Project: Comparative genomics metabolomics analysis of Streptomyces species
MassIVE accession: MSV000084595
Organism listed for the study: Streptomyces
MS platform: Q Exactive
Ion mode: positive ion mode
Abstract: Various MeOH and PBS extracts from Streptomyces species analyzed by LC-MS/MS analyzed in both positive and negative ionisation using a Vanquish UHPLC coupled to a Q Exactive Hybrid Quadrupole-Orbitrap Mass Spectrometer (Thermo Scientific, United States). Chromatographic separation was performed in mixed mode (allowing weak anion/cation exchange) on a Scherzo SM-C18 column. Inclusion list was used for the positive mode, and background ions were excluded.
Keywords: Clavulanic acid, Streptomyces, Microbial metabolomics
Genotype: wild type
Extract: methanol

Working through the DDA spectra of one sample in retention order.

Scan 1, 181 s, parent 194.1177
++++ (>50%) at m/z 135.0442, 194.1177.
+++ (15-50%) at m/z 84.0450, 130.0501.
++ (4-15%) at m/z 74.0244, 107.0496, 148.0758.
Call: The ion is C11H16NO2+.
Fragment ions: m/z 194.1177 C11H16NO2+ (precursor); m/z 148.0758 C9H10NO+ (C2H6O lost); m/z 135.0442 C8H7O2+ (C3H9N lost); m/z 107.0496 C7H7O+ (C4H9NO lost); m/z 84.0450 C4H6NO+; m/z 74.0244 C2H4NO2+
Structure candidates for C11H16NO2 [M]+, most likely first: (4-carboxyphenyl)methyl-trimethylazanium, C[N+](C)(C)Cc1ccc(C(=O)O)cc1 30%; not listed 70%

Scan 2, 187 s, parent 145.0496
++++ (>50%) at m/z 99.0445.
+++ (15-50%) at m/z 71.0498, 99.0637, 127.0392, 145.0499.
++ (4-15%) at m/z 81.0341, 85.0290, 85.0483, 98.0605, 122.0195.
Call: The ion is C6H9O4+.
Fragment ions: m/z 145.0499 C6H9O4+ (precursor); m/z 127.0392 C6H7O3+ (H2O lost); m/z 99.0445 C5H7O2+ (CH2O2 lost); m/z 85.0290 C4H5O2+ (C2H4O2 lost); m/z 81.0341 C5H5O+ (CH2O2 + H2O lost); m/z 71.0498 C4H7O+ (C2H2O3 lost)

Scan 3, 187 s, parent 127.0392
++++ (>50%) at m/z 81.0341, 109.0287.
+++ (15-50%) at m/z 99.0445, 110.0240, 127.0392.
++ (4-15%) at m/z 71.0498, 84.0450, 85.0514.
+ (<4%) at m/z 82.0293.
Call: The ion is C6H7O3+.
Fragment ions: m/z 127.0392 C6H7O3+ (precursor); m/z 109.0287 C6H5O2+ (H2O lost); m/z 99.0445 C5H7O2+ (CO lost); m/z 81.0341 C5H5O+ (CH2O2 lost); m/z 71.0498 C4H7O+ (C2O2 lost)

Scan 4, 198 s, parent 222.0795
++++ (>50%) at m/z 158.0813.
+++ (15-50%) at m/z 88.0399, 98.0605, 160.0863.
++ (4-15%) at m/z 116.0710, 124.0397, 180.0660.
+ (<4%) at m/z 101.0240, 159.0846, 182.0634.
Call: The ion is C8H16NO4S+. Class: Carboxylic acids and derivatives.
Fragment ions: m/z 158.0813 C7H12NO3+ (CH4OS lost); m/z 124.0397 C6H6NO2+ (C2H10O2S lost); m/z 116.0710 C5H10NO2+; m/z 98.0605 C5H8NO+; m/z 88.0399 C3H6NO2+

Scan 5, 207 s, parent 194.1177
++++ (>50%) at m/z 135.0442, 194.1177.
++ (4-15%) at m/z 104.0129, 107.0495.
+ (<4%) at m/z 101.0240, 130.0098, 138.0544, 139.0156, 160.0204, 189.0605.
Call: The ion is C11H16NO2+.
Fragment ions: m/z 194.1177 C11H16NO2+ (precursor); m/z 135.0442 C8H7O2+ (C3H9N lost); m/z 107.0495 C7H7O+ (C4H9NO lost)

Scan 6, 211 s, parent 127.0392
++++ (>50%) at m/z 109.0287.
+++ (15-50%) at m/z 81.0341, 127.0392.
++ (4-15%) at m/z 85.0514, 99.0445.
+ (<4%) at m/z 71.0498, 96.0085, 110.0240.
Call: The ion is C6H7O3+. May be an in-source fragment.
Fragment ions: m/z 127.0392 C6H7O3+ (precursor); m/z 109.0287 C6H5O2+ (H2O lost); m/z 99.0445 C5H7O2+ (CO lost); m/z 81.0341 C5H5O+ (CH2O2 lost)

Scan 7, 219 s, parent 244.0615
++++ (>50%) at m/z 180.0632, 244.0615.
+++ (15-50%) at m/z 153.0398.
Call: Ion C8H15NNaO4S+, likely [M+Na]+ of C8H15NO4S; structure open. Class: Carboxylic acids and derivatives. This ion alone may not settle the call.
Fragment ions: m/z 244.0615 C8H15NNaO4S+ (precursor); m/z 180.0632 C7H11NNaO3+ (CH4OS lost)

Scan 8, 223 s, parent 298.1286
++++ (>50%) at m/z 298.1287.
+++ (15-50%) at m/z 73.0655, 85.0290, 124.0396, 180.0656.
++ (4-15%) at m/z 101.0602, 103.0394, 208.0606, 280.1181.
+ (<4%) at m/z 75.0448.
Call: The ion is C14H20NO6+.
Fragment ions: m/z 298.1287 C14H20NO6+ (precursor); m/z 280.1181 C14H18NO5+ (H2O lost); m/z 208.0606 C10H10NO4+ (C4H10O2 lost); m/z 180.0656 C9H10NO3+; m/z 124.0396 C6H6NO2+; m/z 103.0394 C4H7O3+; m/z 101.0602 C5H9O2+; m/z 85.0290 C4H5O2+; m/z 75.0448 C3H7O2+; m/z 73.0655 C4H9O+

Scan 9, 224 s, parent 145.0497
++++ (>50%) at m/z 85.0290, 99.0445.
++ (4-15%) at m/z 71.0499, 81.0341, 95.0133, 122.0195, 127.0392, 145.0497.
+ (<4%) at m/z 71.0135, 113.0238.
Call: The ion is C6H9O4+.
Fragment ions: m/z 145.0497 C6H9O4+ (precursor); m/z 127.0392 C6H7O3+ (H2O lost); m/z 99.0445 C5H7O2+ (CH2O2 lost); m/z 95.0133 C5H3O2+ (CH6O2 lost); m/z 85.0290 C4H5O2+ (C2H4O2 lost); m/z 81.0341 C5H5O+ (CH2O2 + H2O lost); m/z 71.0499 C4H7O+ (C2H2O3 lost)

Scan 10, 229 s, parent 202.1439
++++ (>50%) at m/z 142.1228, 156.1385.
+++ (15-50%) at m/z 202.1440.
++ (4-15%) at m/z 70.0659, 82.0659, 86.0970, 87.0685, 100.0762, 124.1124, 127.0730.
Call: Ion C10H20NO3+, likely [M+H]+ of C10H19NO3; structure open. Class: Carboxylic acids and derivatives.
Fragment ions: m/z 202.1440 C10H20NO3+ (precursor); m/z 156.1385 C9H18NO+ (CH2O2 lost); m/z 142.1228 C8H16NO+ (C2H4O2 lost); m/z 124.1124 C8H14N+ (C2H6O3 lost); m/z 100.0762 C5H10NO+; m/z 86.0970 C5H12N+; m/z 82.0659 C5H8N+; m/z 70.0659 C4H8N+
Structure candidates for C10H19NO3 [M+H]+, most likely first: CC(=O)C(C)NC(CC(C)C)C(=O)O (in silico) 19%; CCC(C)C(NC(C)C(C)=O)C(=O)O (in silico) 4%; 4-methyl-2-(2-oxobutylamino)pentanoic acid, CCC(=O)CNC(CC(C)C)C(=O)O 3%; not listed 74%

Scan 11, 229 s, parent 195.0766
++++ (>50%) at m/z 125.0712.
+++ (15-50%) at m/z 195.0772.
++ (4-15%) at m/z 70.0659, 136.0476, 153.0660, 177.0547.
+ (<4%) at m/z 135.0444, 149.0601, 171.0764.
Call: The ion is C9H11N2O3+.
Fragment ions: m/z 195.0772 C9H11N2O3+ (precursor); m/z 153.0660 C7H9N2O2+ (C2H2O lost); m/z 125.0712 C6H9N2O+ (C3H2O2 lost); m/z 70.0659 C4H8N+

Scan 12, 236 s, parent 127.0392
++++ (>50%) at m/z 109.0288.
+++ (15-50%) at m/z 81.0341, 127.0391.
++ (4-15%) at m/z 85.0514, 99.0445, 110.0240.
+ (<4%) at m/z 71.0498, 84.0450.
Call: The ion is C6H7O3+. May be an in-source fragment.
Fragment ions: m/z 127.0391 C6H7O3+ (precursor); m/z 109.0288 C6H5O2+ (H2O lost); m/z 99.0445 C5H7O2+ (CO lost); m/z 81.0341 C5H5O+ (CH2O2 lost)

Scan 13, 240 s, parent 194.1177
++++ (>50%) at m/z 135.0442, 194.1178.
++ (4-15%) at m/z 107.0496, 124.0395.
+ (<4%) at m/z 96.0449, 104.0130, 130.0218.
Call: The ion is C11H16NO2+.
Fragment ions: m/z 194.1178 C11H16NO2+ (precursor); m/z 135.0442 C8H7O2+ (C3H9N lost); m/z 124.0395 C6H6NO2+ (C5H10 lost); m/z 107.0496 C7H7O+ (C4H9NO lost)

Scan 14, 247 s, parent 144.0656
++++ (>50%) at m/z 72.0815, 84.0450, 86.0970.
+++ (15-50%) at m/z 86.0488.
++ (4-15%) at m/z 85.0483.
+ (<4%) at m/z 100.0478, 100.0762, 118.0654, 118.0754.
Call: The ion is C6H10NO3+.
Fragment ions: m/z 84.0450 C4H6NO+ (C2H4O2 lost); m/z 72.0815 C4H10N+ (C2O3 lost)

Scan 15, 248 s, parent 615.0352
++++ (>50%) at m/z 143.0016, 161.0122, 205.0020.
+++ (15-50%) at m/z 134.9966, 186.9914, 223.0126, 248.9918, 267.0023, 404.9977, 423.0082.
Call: Not annotated.

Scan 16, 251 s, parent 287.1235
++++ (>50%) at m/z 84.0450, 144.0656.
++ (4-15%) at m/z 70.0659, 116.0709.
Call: The ion is C12H19N2O6+. Class: Carboxylic acids and derivatives.
Fragment ions: m/z 144.0656 C6H10NO3+; m/z 116.0709 C5H10NO2+; m/z 84.0450 C4H6NO+; m/z 70.0659 C4H8N+

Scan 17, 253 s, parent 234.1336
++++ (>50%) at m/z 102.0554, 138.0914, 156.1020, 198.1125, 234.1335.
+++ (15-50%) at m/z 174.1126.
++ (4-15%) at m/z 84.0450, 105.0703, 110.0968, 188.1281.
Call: Ion C10H20NO5+, likely [M+H]+ of C10H19NO5; structure open. Class: Carboxylic acids and derivatives.
Fragment ions: m/z 234.1335 C10H20NO5+ (precursor); m/z 198.1125 C10H16NO3+ (2 H2O lost); m/z 188.1281 C9H18NO3+ (CH2O2 lost); m/z 174.1126 C8H16NO3+ (C2H4O2 lost); m/z 156.1020 C8H14NO2+ (C2H6O3 lost); m/z 138.0914 C8H12NO+ (C2H8O4 lost); m/z 110.0968 C7H12N+; m/z 105.0703 C8H9+; m/z 102.0554 C4H8NO2+; m/z 84.0450 C4H6NO+

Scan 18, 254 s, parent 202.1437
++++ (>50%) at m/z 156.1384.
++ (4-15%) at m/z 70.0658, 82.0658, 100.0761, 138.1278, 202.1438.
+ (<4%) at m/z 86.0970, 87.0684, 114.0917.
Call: Ion C10H20NO3+, likely [M+H]+ of C10H19NO3; structure open. Class: Carboxylic acids and derivatives.
Fragment ions: m/z 202.1438 C10H20NO3+ (precursor); m/z 156.1384 C9H18NO+ (CH2O2 lost); m/z 138.1278 C9H16N+ (CH2O2 + H2O lost); m/z 100.0761 C5H10NO+; m/z 82.0658 C5H8N+; m/z 70.0658 C4H8N+
Structure candidates for C10H19NO3 [M+H]+, most likely first: CC(=O)C(C)NC(CC(C)C)C(=O)O (in silico) 8%; CCC(C)C(NC(C)C(C)=O)C(=O)O (in silico) 7%; not listed 85%

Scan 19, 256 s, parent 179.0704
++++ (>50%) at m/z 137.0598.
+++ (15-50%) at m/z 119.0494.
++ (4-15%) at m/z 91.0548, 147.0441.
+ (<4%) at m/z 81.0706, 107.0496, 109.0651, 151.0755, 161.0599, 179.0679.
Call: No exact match. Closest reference: 4-Hydroxycoumarin, O=c1cc(O)c2ccccc2o1 ([M+H]+ 163.0390), shifted by +16.0313 (+CH4). Likely C10H10O3, observed as [M+H]+. The link is tentative.
Fragment ions: m/z 137.0598 C8H9O2+ (C2H2O lost); m/z 119.0494 C8H7O+ (C2H4O2 lost); m/z 109.0651 C7H9O+ (C3H2O2 lost); m/z 107.0496 C7H7O+ (C3H4O2 lost); m/z 91.0548 C7H7+ (C3H4O3 lost); m/z 81.0706 C6H9+ (C4H2O3 lost)

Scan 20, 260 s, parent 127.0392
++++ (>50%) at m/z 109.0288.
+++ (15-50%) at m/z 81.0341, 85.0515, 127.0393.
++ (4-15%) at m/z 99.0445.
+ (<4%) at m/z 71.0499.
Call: The ion is C6H7O3+. May be an in-source fragment.
Fragment ions: m/z 127.0393 C6H7O3+ (precursor); m/z 109.0288 C6H5O2+ (H2O lost); m/z 99.0445 C5H7O2+ (CO lost); m/z 81.0341 C5H5O+ (CH2O2 lost)

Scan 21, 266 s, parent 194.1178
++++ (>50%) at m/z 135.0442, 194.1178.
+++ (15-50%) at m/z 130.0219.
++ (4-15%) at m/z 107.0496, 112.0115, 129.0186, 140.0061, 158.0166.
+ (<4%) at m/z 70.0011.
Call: The ion is C11H16NO2+.
Fragment ions: m/z 194.1178 C11H16NO2+ (precursor); m/z 135.0442 C8H7O2+ (C3H9N lost); m/z 107.0496 C7H7O+ (C4H9NO lost)

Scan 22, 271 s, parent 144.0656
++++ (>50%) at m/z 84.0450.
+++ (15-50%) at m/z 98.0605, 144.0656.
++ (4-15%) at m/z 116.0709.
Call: The ion is C6H10NO3+.
Fragment ions: m/z 144.0656 C6H10NO3+ (precursor); m/z 116.0709 C5H10NO2+ (CO lost); m/z 98.0605 C5H8NO+ (CH2O2 lost); m/z 84.0450 C4H6NO+ (C2H4O2 lost)
Structure candidates, most likely first: Methyl L-pyroglutamate, COC(=O)C1CCC(O)=N1 as [M+H]+ 10%; Glutamic acid gamma methyl ester, COC(=O)CCC(N)C(=O)O as [M+H-H2O]+ 6%; not listed 84%

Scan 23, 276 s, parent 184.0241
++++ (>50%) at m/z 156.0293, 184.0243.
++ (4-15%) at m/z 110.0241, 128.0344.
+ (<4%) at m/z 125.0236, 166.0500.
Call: The ion is C7H6NO5+.
Fragment ions: m/z 184.0243 C7H6NO5+ (precursor); m/z 156.0293 C6H6NO4+ (CO lost); m/z 128.0344 C5H6NO3+ (C2O2 lost); m/z 110.0241 C5H4NO2+ (C2H2O3 lost)

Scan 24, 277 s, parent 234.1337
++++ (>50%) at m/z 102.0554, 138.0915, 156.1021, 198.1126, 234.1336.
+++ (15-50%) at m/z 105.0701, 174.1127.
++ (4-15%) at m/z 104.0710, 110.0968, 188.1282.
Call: Ion C10H20NO5+, likely [M+H]+ of C10H19NO5; structure open. Class: Carboxylic acids and derivatives.
Fragment ions: m/z 234.1336 C10H20NO5+ (precursor); m/z 198.1126 C10H16NO3+ (2 H2O lost); m/z 188.1282 C9H18NO3+ (CH2O2 lost); m/z 174.1127 C8H16NO3+ (C2H4O2 lost); m/z 156.1021 C8H14NO2+ (C2H6O3 lost); m/z 138.0915 C8H12NO+ (C2H8O4 lost); m/z 110.0968 C7H12N+; m/z 105.0701 C8H9+; m/z 104.0710 C4H10NO2+; m/z 102.0554 C4H8NO2+

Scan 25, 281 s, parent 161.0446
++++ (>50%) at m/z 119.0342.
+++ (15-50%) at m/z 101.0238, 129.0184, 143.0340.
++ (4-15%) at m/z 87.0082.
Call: The ion is C6H9O5+.
Fragment ions: m/z 143.0340 C6H7O4+ (H2O lost); m/z 129.0184 C5H5O4+ (CH4O lost); m/z 119.0342 C4H7O4+ (C2H2O lost); m/z 101.0238 C4H5O3+ (C2H4O2 lost); m/z 87.0082 C3H3O3+ (C3H6O2 lost)

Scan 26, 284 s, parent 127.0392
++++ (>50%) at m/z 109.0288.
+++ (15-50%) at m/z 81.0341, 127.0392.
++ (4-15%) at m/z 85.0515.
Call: The ion is C6H7O3+. May be an in-source fragment.
Fragment ions: m/z 127.0392 C6H7O3+ (precursor); m/z 109.0288 C6H5O2+ (H2O lost); m/z 81.0341 C5H5O+ (CH2O2 lost)

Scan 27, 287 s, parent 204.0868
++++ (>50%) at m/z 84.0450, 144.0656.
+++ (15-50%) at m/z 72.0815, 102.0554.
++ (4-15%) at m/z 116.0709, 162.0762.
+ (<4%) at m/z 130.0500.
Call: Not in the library, but it fragments like N-acetyl-dl-glutamic acid (CC(=O)NC(CCC(=O)O)C(=O)O) offset by +14.0157 = +CH2. That gives C8H13NO5 ([M+H]+). Likely change: one more CH2 (methylated form or homolog). The formula is firmer than the structure.
Fragment ions: m/z 162.0762 C6H12NO4+ (C2H2O lost); m/z 144.0656 C6H10NO3+ (C2H4O2 lost); m/z 130.0500 C5H8NO3+ (C3H6O2 lost); m/z 116.0709 C5H10NO2+ (C3H4O3 lost); m/z 102.0554 C4H8NO2+; m/z 84.0450 C4H6NO+; m/z 72.0815 C4H10N+

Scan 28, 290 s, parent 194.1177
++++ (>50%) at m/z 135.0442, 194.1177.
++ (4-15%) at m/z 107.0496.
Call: The ion is C11H16NO2+.
Fragment ions: m/z 194.1177 C11H16NO2+ (precursor); m/z 135.0442 C8H7O2+ (C3H9N lost); m/z 107.0496 C7H7O+ (C4H9NO lost)

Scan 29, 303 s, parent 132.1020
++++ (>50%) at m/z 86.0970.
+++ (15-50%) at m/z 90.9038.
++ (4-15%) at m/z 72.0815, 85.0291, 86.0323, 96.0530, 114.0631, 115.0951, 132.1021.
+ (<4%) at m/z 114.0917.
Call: Ion C6H14NO2+, likely [M+H]+ of C6H13NO2; structure open. Class: Carboxylic acids and derivatives.
Fragment ions: m/z 132.1021 C6H14NO2+ (precursor); m/z 86.0970 C5H12N+ (CH2O2 lost); m/z 72.0815 C4H10N+ (C2H4O2 lost)
Structure candidates for C6H13NO2 [M+H]+, most likely first: Isoleucine, CCC(C)C(N)C(=O)O 6%; Leucine, CC(C)CC(N)C(=O)O 4%; not listed 90%

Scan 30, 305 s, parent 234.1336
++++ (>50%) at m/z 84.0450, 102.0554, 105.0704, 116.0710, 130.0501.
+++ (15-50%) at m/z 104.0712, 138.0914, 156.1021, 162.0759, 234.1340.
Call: Ion C10H20NO5+, likely [M+H]+ of C10H19NO5; structure open. Class: Carboxylic acids and derivatives.
Fragment ions: m/z 234.1340 C10H20NO5+ (precursor); m/z 162.0759 C6H12NO4+ (C4H8O lost); m/z 156.1021 C8H14NO2+ (C2H6O3 lost); m/z 138.0914 C8H12NO+ (C2H8O4 lost); m/z 130.0501 C5H8NO3+; m/z 116.0710 C5H10NO2+; m/z 105.0704 C8H9+; m/z 104.0712 C4H10NO2+; m/z 102.0554 C4H8NO2+; m/z 84.0450 C4H6NO+

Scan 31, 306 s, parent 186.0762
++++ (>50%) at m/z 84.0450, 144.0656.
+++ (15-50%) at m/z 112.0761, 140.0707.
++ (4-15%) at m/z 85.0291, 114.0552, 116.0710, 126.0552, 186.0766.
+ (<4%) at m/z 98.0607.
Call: The ion is C8H12NO4+.
Fragment ions: m/z 186.0766 C8H12NO4+ (precursor); m/z 144.0656 C6H10NO3+ (C2H2O lost); m/z 140.0707 C7H10NO2+ (CH2O2 lost); m/z 126.0552 C6H8NO2+ (C2H4O2 lost); m/z 116.0710 C5H10NO2+ (C3H2O2 lost); m/z 114.0552 C5H8NO2+ (C3H4O2 lost); m/z 112.0761 C6H10NO+ (C2H2O3 lost); m/z 85.0291 C4H5O2+; m/z 84.0450 C4H6NO+

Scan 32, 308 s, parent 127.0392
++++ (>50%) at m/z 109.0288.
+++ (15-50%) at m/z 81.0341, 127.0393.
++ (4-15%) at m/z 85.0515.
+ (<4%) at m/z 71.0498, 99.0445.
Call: The ion is C6H7O3+. May be an in-source fragment.
Fragment ions: m/z 127.0393 C6H7O3+ (precursor); m/z 109.0288 C6H5O2+ (H2O lost); m/z 81.0341 C5H5O+ (CH2O2 lost)

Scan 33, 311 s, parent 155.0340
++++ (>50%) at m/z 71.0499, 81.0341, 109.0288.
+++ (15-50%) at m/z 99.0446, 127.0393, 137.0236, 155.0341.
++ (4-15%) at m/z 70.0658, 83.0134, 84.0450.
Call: Formula C7H6O4, ion [M+H]+. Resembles patulin (O=C1C=C2C(=CCOC2O)O1) but not peak for peak; possibly an isomer. Compound class: Organoheterocyclic compounds / Pyrans.
Fragment ions: m/z 155.0341 C7H7O4+ (precursor); m/z 137.0236 C7H5O3+ (H2O lost); m/z 127.0393 C6H7O3+ (CO lost); m/z 109.0288 C6H5O2+ (CH2O2 lost); m/z 99.0446 C5H7O2+ (C2O2 lost); m/z 83.0134 C4H3O2+ (C3H4O2 lost); m/z 81.0341 C5H5O+ (C2H2O3 lost); m/z 71.0499 C4H7O+ (C3O3 lost)

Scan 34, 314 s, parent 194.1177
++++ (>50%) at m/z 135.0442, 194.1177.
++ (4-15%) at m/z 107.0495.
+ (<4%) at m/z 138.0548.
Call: The ion is C11H16NO2+.
Fragment ions: m/z 194.1177 C11H16NO2+ (precursor); m/z 135.0442 C8H7O2+ (C3H9N lost); m/z 107.0495 C7H7O+ (C4H9NO lost)

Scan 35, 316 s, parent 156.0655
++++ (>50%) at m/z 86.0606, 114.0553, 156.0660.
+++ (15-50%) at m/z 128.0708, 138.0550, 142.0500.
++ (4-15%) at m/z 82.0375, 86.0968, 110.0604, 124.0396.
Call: The ion is C7H10NO3+.
Fragment ions: m/z 156.0660 C7H10NO3+ (precursor); m/z 142.0500 C6H8NO3+ (CH2 lost); m/z 138.0550 C7H8NO2+ (H2O lost); m/z 128.0708 C6H10NO2+ (CO lost); m/z 124.0396 C6H6NO2+ (CH4O lost); m/z 114.0553 C5H8NO2+ (C2H2O lost); m/z 110.0604 C6H8NO+ (CH2O2 lost); m/z 86.0606 C4H8NO+ (C3H2O2 lost)
Structure candidates for C7H11NO4 [M+H-H2O]+, most likely first: Oxaceprol, CC(=O)N1CC(O)CC1C(=O)O 30%; not listed 70%

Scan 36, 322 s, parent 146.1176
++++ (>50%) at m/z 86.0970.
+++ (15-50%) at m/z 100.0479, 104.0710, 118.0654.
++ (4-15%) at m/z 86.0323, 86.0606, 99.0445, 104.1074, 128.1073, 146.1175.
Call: The ion is C7H16NO2+. Class: Carboxylic acids and derivatives.
Fragment ions: m/z 146.1175 C7H16NO2+ (precursor); m/z 128.1073 C7H14NO+ (H2O lost); m/z 104.1074 C5H14NO+ (C2H2O lost); m/z 104.0710 C4H10NO2+ (C3H6 lost); m/z 86.0970 C5H12N+ (C2H4O2 lost); m/z 86.0606 C4H8NO+ (C3H8O lost)

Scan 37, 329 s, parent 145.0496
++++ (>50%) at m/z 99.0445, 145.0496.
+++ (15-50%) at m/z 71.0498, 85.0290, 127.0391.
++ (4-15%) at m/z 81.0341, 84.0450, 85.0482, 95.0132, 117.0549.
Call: The ion is C6H9O4+.
Fragment ions: m/z 145.0496 C6H9O4+ (precursor); m/z 127.0391 C6H7O3+ (H2O lost); m/z 117.0549 C5H9O3+ (CO lost); m/z 99.0445 C5H7O2+ (CH2O2 lost); m/z 95.0132 C5H3O2+ (CH6O2 lost); m/z 85.0290 C4H5O2+ (C2H4O2 lost); m/z 81.0341 C5H5O+ (CH2O2 + H2O lost); m/z 71.0498 C4H7O+ (C2H2O3 lost)

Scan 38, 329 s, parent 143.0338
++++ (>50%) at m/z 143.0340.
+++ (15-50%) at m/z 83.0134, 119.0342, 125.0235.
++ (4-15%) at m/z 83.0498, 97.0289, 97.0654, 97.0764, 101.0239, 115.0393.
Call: The ion is C6H7O4+.
Fragment ions: m/z 143.0340 C6H7O4+ (precursor); m/z 125.0235 C6H5O3+ (H2O lost); m/z 115.0393 C5H7O3+ (CO lost); m/z 101.0239 C4H5O3+ (C2H2O lost); m/z 97.0289 C5H5O2+ (CH2O2 lost); m/z 83.0134 C4H3O2+ (C2H4O2 lost)
